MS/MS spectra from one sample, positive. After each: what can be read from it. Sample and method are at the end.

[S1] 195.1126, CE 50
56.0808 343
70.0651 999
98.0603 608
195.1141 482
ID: Composition C10H15N2O2+; not identified further. RT 870 s.
Annotated peaks: 195.1141: C10H15N2O2+ (precursor); 98.0603: C5H8NO+ (C5H7NO lost); 70.0651: C4H8N+

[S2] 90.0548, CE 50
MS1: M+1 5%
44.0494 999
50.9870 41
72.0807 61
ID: Ion C3H8NO2+, likely [M+H]+ of C3H7NO2; structure open. Likely class: Carboxylic acids and derivatives. RT 869 s.
Annotated peaks: 44.0494: C2H6N+ (CH2O2 lost)
Chance of each structure for C3H7NO2 [M+H]+: 0.16 Alanine, CC(N)C(=O)O; 0.08 Sarcosine, CNCC(=O)O; 0.76 something else

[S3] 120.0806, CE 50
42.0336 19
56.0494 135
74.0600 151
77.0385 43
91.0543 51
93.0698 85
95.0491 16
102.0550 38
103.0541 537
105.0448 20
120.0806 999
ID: Composition C8H10N+; not identified further. Possibly formed in the source. RT 870 s.
Annotated peaks: 120.0806: C8H10N+ (precursor); 103.0541: C8H7+ (NH3 lost); 93.0698: C7H9+ (HCN lost); 91.0543: C7H7+ (CH3N lost); 77.0385: C6H5+ (C2H5N lost); 56.0494: C3H6N+ (C5H4 lost)

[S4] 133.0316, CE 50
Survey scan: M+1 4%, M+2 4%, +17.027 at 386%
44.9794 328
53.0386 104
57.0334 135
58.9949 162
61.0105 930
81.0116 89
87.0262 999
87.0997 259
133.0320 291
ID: Composition C5H9O2S+; not identified further. RT 872 s.
Annotated peaks: 133.0320: C5H9O2S+ (precursor); 87.0262: C4H7S+ (CH2O2 lost); 61.0105: C2H5S+ (C3H4O2 lost); 58.9949: C2H3S+ (C3H6O2 lost); 57.0334: C3H5O+ (C2H4OS lost); 53.0386: C4H5+ (CH4O2S lost); 44.9794: CHS+ (C4H8O2 lost)

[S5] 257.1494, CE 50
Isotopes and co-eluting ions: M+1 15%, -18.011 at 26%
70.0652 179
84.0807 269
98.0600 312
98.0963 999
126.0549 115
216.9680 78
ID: Ion C12H21N2O4+, likely [M+H]+ of C12H20N2O4; structure open. Likely class: Carboxylic acids and derivatives. RT 870 s.
Annotated peaks: 126.0549: C6H8NO2+; 98.0963: C6H12N+; 98.0600: C5H8NO+; 84.0807: C5H10N+; 70.0652: C4H8N+
Chance of each structure for C12H20N2O4 [M+H]+: 0.10 CCC(C)C(NC(=O)CN1CCCC1=O)C(=O)O; 0.06 CC(C)CC(NC(=O)C1CCCN1C=O)C(=O)O (in silico); 0.05 CCC(C)C(NC(=O)C1CCCN1C=O)C(=O)O (in silico); 0.03 CC(C)CC(NC(=O)CN1CCCC1=O)C(=O)O; 0.76 something else

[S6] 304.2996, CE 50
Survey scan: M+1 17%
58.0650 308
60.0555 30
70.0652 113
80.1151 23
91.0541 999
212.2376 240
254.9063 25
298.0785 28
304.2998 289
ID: Composition C21H38N+; not identified further. Likely class: Benzene and substituted derivatives. RT 870 s.
Annotated peaks: 304.2998: C21H38N+ (precursor); 212.2376: C14H30N+ (C7H8 lost); 91.0541: C7H7+; 70.0652: C4H8N+; 58.0650: C3H8N+

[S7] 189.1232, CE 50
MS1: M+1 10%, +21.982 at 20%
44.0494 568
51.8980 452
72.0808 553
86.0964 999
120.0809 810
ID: Composition C8H17N2O3+; not identified further. Likely class: Carboxylic acids and derivatives. RT 871 s.
Annotated peaks: 86.0964: C5H12N+; 72.0808: C4H10N+; 44.0494: C2H6N+

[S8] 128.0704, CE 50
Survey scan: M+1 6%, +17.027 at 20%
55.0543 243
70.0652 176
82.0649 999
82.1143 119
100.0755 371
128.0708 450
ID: Ion C6H10NO2+, likely [M+H]+ of C6H9NO2; structure open. Likely class: Carboxylic acids and derivatives. RT 868 s.
Annotated peaks: 128.0708: C6H10NO2+ (precursor); 100.0755: C5H10NO+ (CO lost); 82.0649: C5H8N+ (CH2O2 lost); 70.0652: C4H8N+ (C2H2O2 lost); 55.0543: C4H7+ (C2H3NO2 lost)

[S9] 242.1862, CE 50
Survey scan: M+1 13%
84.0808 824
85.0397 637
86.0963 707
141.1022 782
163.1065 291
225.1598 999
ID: Composition C12H24N3O2+; not identified further. RT 872 s.
Annotated peaks: 225.1598: C12H21N2O2+ (NH3 lost); 141.1022: C7H13N2O+; 86.0963: C5H12N+; 85.0397: C3H5N2O+; 84.0808: C5H10N+

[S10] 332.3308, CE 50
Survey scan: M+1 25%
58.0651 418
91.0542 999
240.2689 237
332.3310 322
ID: [M]+ of C23H42N: Benzyl-dimethyl-tetradecylammonium, CCCCCCCCCCCCCC[N+](C)(C)Cc1ccccc1, or an isomer much like it. Likely class: Benzene and substituted derivatives. RT 868 s.
Annotated peaks: 332.3310: C23H42N+ (precursor); 240.2689: C16H34N+ (C7H8 lost); 91.0542: C7H7+; 58.0651: C3H8N+
Chance of each structure for C23H42N [M]+: 0.97 Benzyl-dimethyl-tetradecylammonium, CCCCCCCCCCCCCC[N+](C)(C)Cc1ccccc1; 0.03 something else

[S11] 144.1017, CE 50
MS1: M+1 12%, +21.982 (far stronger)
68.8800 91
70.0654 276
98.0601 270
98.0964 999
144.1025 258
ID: Composition C7H14NO2+; not identified further. Likely class: Carboxylic acids and derivatives. RT 872 s.
Annotated peaks: 144.1025: C7H14NO2+ (precursor); 98.0964: C6H12N+ (CH2O2 lost); 98.0601: C5H8NO+ (C2H6O lost); 70.0654: C4H8N+ (C3H6O2 lost)

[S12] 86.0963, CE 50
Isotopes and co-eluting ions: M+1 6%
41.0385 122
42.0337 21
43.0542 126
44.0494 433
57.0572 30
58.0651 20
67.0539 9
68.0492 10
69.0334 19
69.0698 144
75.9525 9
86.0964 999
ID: Composition C5H12N+; not identified further. Possibly formed in the source. RT 868 s.
Annotated peaks: 86.0964: C5H12N+ (precursor); 69.0698: C5H9+ (NH3 lost); 58.0651: C3H8N+ (C2H4 lost); 44.0494: C2H6N+ (C3H6 lost); 43.0542: C3H7+ (C2H5N lost); 42.0337: C2H4N+ (C3H8 lost); 41.0385: C3H5+ (C2H7N lost)

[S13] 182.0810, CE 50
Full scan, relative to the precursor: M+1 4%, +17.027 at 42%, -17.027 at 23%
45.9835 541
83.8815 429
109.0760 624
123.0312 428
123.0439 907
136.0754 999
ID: Composition C9H12NO3+; not identified further. RT 869 s.
Annotated peaks: 136.0754: C8H10NO+ (CH2O2 lost); 123.0439: C7H7O2+ (C2H5NO lost); 123.0312: C6H5NO2+•
Chance of each structure for C9H11NO3 [M+H]+: 0.13 Adrenalone, CNCC(=O)c1ccc(O)c(O)c1; 0.07 Tyrosine, NC(Cc1ccc(O)cc1)C(=O)O; 0.80 something else

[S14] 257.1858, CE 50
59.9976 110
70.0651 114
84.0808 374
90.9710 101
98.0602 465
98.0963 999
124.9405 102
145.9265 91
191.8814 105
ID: Composition C13H25N2O3+; not identified further. RT 869 s.
Annotated peaks: 98.0963: C6H12N+; 98.0602: C5H8NO+; 84.0808: C5H10N+; 70.0651: C4H8N+

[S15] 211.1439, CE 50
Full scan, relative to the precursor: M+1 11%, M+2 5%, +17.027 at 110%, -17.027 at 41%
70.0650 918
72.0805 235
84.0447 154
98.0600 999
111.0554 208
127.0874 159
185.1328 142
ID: Composition C11H19N2O2+; not identified further. Likely class: Carboxylic acids and derivatives. RT 871 s.
Annotated peaks: 127.0874: C6H11N2O+ (C5H8O lost); 111.0554: C5H7N2O+; 98.0600: C5H8NO+; 84.0447: C4H6NO+; 72.0805: C4H10N+; 70.0650: C4H8N+

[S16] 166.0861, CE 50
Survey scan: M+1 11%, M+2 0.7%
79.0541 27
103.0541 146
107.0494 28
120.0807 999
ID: Level 2: Phenylalanine | C9H11NO2 | [M+H]+ | C(N)(Cc1ccccc1)C(=O)O No standard was run, so an isomer is possible. (Organic acids and derivatives / Carboxylic acids and derivatives). RT 868 s.
Annotated peaks: 120.0807: C8H10N+ (CH2O2 lost); 107.0494: C7H7O+ (C2H5NO lost); 103.0541: C8H7+ (CH5NO2 lost); 79.0541: C6H7+ (C3H5NO2 lost)

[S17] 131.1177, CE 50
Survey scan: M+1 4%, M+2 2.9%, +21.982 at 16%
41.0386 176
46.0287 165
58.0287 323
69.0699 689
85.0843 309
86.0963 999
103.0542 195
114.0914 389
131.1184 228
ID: Ion C6H15N2O+, likely [M+H]+ of C6H14N2O; structure open. Likely class: Carboxylic acids and derivatives. RT 871 s.
Annotated peaks: 131.1184: C6H15N2O+ (precursor); 114.0914: C6H12NO+ (NH3 lost); 86.0963: C5H12N+ (CH3NO lost); 69.0699: C5H9+ (CH6N2O lost); 58.0287: C2H4NO+ (C4H11N lost); 46.0287: CH4NO+ (C5H11N lost); 41.0386: C3H5+ (C3H10N2O lost)
Chance of each structure for C6H14N2O [M+H]+: 0.45 N-(5-aminopentyl)formamide, NCCCCCNC=O; 0.55 something else

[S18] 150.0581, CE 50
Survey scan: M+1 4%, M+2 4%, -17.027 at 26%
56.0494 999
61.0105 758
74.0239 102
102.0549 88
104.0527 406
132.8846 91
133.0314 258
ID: Neutral formula C5H11NO2S ([M+H]+); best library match Methionine, SMILES CSCCC(N)C(=O)O. Belongs to Organic acids and derivatives > Carboxylic acids and derivatives. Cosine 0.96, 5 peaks. RT 871 s.
Annotated peaks: 133.0314: C5H9O2S+ (NH3 lost); 104.0527: C4H10NS+ (CH2O2 lost); 102.0549: C4H8NO2+ (CH4S lost); 61.0105: C2H5S+ (C3H7NO2 lost); 56.0494: C3H6N+ (C2H6O2S lost)

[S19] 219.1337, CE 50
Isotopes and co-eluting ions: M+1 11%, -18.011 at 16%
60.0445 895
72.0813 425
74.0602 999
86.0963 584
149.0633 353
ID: Ion C9H19N2O4+, likely [M+H]+ of C9H18N2O4; structure open. Likely class: Carboxylic acids and derivatives. RT 872 s.
Annotated peaks: 86.0963: C5H12N+; 74.0602: C3H8NO+; 72.0813: C4H10N+; 60.0445: C2H6NO+

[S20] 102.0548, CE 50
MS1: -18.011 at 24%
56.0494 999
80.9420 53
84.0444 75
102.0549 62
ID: Composition C4H8NO2+; not identified further. Possibly formed in the source. RT 870 s.
Annotated peaks: 102.0549: C4H8NO2+ (precursor); 84.0444: C4H6NO+ (H2O lost); 56.0494: C3H6N+ (CH2O2 lost)

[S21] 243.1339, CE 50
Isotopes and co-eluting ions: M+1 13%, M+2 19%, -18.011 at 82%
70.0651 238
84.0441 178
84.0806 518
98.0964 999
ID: Composition C11H19N2O4+; not identified further. RT 869 s.
Annotated peaks: 98.0964: C6H12N+; 84.0806: C5H10N+; 84.0441: C4H6NO+; 70.0651: C4H8N+

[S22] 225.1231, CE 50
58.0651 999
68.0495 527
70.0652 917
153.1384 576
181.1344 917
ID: Composition C11H17N2O3+; not identified further. RT 868 s.
Annotated peaks: 181.1344: C10H17N2O+ (CO2 lost); 153.1384: C9H17N2+ (C2O3 lost); 70.0652: C4H8N+; 68.0495: C4H6N+; 58.0651: C3H8N+

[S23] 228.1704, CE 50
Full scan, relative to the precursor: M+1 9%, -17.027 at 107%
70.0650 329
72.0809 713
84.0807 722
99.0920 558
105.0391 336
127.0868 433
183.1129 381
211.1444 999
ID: Composition C11H22N3O2+; not identified further. RT 868 s.
Annotated peaks: 211.1444: C11H19N2O2+ (NH3 lost); 183.1129: C9H15N2O2+ (C2H7N lost); 127.0868: C6H11N2O+; 99.0920: C5H11N2+; 84.0807: C5H10N+; 72.0809: C4H10N+; 70.0650: C4H8N+

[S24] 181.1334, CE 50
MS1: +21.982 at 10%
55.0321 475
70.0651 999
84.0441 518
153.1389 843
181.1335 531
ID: Composition C10H17N2O+; not identified further. RT 868 s.
Annotated peaks: 181.1335: C10H17N2O+ (precursor); 153.1389: C9H17N2+ (CO lost); 84.0441: C4H6NO+ (C6H11N lost); 70.0651: C4H8N+

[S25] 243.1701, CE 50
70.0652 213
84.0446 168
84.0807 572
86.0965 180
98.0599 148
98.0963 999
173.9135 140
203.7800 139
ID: Composition C12H23N2O3+; not identified further. RT 871 s.
Annotated peaks: 98.0963: C6H12N+; 98.0599: C5H8NO+; 86.0965: C5H12N+; 84.0807: C5H10N+; 84.0446: C4H6NO+; 70.0652: C4H8N+

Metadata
Source: Escherichia coli
Mass spectrometer: Thermo Orbitrap Exploris 240
Material: culture supernatant
Strain: clinical isolate
Time: 4 h
Dose: 4x MIC
Dataset: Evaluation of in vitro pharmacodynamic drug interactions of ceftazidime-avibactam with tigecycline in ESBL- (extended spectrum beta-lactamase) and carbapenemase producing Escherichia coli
